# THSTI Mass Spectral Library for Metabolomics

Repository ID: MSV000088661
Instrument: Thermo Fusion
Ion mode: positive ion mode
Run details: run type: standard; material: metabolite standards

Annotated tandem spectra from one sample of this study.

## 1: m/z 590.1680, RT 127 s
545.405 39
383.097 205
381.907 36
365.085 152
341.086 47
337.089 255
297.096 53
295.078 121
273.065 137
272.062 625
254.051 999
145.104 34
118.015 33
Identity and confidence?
Not annotated.

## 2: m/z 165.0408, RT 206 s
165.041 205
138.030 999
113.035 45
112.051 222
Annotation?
Tentative: Lumazine (C6H4N4O2, [M+H]+), Oc1nc(O)c2nccnc2n1, or a close isomer.
Fragment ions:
  138.030 = C5H4N3O2+
  165.041 = C6H5N4O2+ precursor
